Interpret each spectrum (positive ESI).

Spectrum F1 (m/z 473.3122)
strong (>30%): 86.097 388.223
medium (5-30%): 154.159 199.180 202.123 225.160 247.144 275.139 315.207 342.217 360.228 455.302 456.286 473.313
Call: Likely formula C26H40N4O4 ([M+H]+, ion C26H41N4O4+). Retention time: 5.1 min.
Peak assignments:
473.313 C26H41N4O4+ precursor
456.286 C26H38N3O4+ (loss of NH3)
455.302 C26H39N4O3+ (loss of H2O)
388.223 C21H30N3O4+ (loss of C5H11N)
360.228 C20H30N3O3+
342.217 C20H28N3O2+
315.207 C19H27N2O2+
275.139 C15H19N2O3+
247.144 C14H19N2O2+
225.160 C12H21N2O2+
202.123 C13H16NO+
199.180 C11H23N2O+
154.159 C10H20N+
86.097 C5H12N+

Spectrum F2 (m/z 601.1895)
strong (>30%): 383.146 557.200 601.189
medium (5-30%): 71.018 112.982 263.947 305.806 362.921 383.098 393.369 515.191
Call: Likely formula C28H34O13 ([M+Na]+, ion C28H34NaO13+). Retention time: 5.2 min.
Peak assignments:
601.189 C28H34NaO13+ precursor
557.200 C27H34NaO11+ (loss of CO2)
383.146 C20H24NaO6+
383.098 C17H19O10+

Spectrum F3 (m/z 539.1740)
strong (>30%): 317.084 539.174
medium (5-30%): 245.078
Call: Likely formula C23H32O13 ([M+Na]+, ion C23H32NaO13+). Retention time: 5.2 min.
Peak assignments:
539.174 C23H32NaO13+ precursor
317.084 C11H18NaO9+
245.078 C12H14NaO4+

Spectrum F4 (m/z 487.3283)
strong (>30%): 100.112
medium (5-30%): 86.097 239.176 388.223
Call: Likely formula C27H42N4O4 ([M+H]+, ion C27H43N4O4+). Retention time: 5.2 min.
Peak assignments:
388.223 C21H30N3O4+ (loss of C6H13N)
239.176 C13H23N2O2+
100.112 C6H14N+
86.097 C5H12N+

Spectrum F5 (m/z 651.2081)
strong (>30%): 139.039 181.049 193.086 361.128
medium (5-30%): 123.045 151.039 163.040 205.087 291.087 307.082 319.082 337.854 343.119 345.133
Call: Likely formula C34H34O13 ([M+H]+, ion C34H35O13+). Class: Flavonoids. Retention time: 5.3 min.
Peak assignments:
361.128 C19H21O7+
345.133 C19H21O6+
343.119 C19H19O6+
319.082 C16H15O7+
307.082 C15H15O7+
291.087 C15H15O6+
205.087 C12H13O3+
193.086 C11H13O3+
181.049 C9H9O4+
163.040 C9H7O3+
151.039 C8H7O3+
139.039 C7H7O3+
123.045 C7H7O2+

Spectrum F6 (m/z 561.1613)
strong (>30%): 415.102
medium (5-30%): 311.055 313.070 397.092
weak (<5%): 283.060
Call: Likely formula C27H28O13 ([M+H]+, ion C27H29O13+). Retention time: 5.3 min.
Peak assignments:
415.102 C21H19O9+
397.092 C21H17O8+
313.070 C17H13O6+
311.055 C17H11O6+
283.060 C16H11O5+
Ranked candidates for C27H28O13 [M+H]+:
Apimaysin, CC1OC(c2c(O)cc3oc(-c4ccc(O)cc4)cc(=O)c3c2O)C(OC2OC(C)C(O)C(O)C2O)C(O)C1=O 0.30
CC1OC(c2c(O)cc(O)c3c(=O)cc(-c4ccc(O)cc4)oc23)C(OC2OC(C)C(O)C(O)C2O)C(=O)C1O 0.24
other 0.46

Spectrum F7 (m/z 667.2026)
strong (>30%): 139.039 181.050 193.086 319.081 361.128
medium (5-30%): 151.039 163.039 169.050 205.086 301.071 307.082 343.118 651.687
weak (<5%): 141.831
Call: Likely formula C34H34O14 ([M+H]+, ion C34H35O14+). Class: Flavonoids. Retention time: 5.4 min.
Peak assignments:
361.128 C19H21O7+
343.118 C19H19O6+
319.081 C16H15O7+
307.082 C15H15O7+
301.071 C16H13O6+
205.086 C12H13O3+
193.086 C11H13O3+
181.050 C9H9O4+
169.050 C8H9O4+
163.039 C9H7O3+
151.039 C8H7O3+
139.039 C7H7O3+

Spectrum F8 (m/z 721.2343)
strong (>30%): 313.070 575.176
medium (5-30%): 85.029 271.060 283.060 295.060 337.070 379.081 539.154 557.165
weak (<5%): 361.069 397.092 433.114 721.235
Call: Likely formula C34H40O17 ([M+H]+, ion C34H41O17+). Class: Flavonoids. Retention time: 5.9 min.
Peak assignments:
721.235 C34H41O17+ precursor
575.176 C28H31O13+
557.165 C28H29O12+
539.154 C28H27O11+
433.114 C21H21O10+
397.092 C21H17O8+
379.081 C21H15O7+
337.070 C19H13O6+
313.070 C17H13O6+
295.060 C17H11O5+
283.060 C16H11O5+
271.060 C15H11O5+
85.029 C4H5O2+

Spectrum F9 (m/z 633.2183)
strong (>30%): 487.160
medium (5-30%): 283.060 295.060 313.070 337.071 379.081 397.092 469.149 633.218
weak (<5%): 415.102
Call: Likely formula C31H36O14 ([M+H]+, ion C31H37O14+). Class: Flavonoids. Retention time: 6.1 min.
Peak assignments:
633.218 C31H37O14+ precursor
487.160 C25H27O10+
469.149 C25H25O9+
415.102 C21H19O9+
397.092 C21H17O8+
379.081 C21H15O7+
337.071 C19H13O6+
313.070 C17H13O6+
295.060 C17H11O5+
283.060 C16H11O5+

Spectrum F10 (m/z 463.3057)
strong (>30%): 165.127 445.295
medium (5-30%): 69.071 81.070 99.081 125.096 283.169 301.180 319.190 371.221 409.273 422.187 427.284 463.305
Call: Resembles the [M+H]+ spectrum of Ecdysterone (CC(C)(O)CCC(O)C(C)(O)C1CCC2(O)C3=C(CCC12C)C1(C)CC(O)C(O)CC1C(=O)C3, m/z 481.3160); the precursor differs by -H2O. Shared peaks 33, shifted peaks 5. Ion formula C27H43O6+. Most simply water lost: an anhydro form, or an in-source dehydration ion of the same compound, position undetermined. Treat the relationship as a lead only. Retention time: 6.1 min.
Peak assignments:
463.305 C27H43O6+ precursor
445.295 C27H41O5+ (loss of H2O)
427.284 C27H39O4+ (loss of 2 H2O)
409.273 C27H37O3+ (loss of 3 H2O)
319.190 C19H27O4+
301.180 C19H25O3+
165.127 C11H17O+
125.096 C8H13O+
99.081 C6H11O+
81.070 C6H9+
69.071 C5H9+

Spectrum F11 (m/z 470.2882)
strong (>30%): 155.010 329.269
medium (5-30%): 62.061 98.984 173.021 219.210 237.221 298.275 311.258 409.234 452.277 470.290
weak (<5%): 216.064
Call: The ion is C21H45NO8P+. Class: Glycerophospholipids. Retention time: 6.5 min.
Peak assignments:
470.290 C21H45NO8P+ precursor
452.277 C21H43NO7P+ (loss of H2O)
329.269 C19H37O4+
311.258 C19H35O3+
298.275 C18H36NO2+
237.221 C16H29O+
219.210 C16H27+
216.064 C5H15NO6P+
173.021 C3H10O6P+
155.010 C3H8O5P+
98.984 H4O4P+
62.061 C2H8NO+

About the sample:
Species: Podocarpus macrophyllus
Instrument: Orbitrap Fusion
Setting: botanical garden, adult live plants
Material: leaf
Title: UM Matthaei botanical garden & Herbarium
Tags: Plant peptides
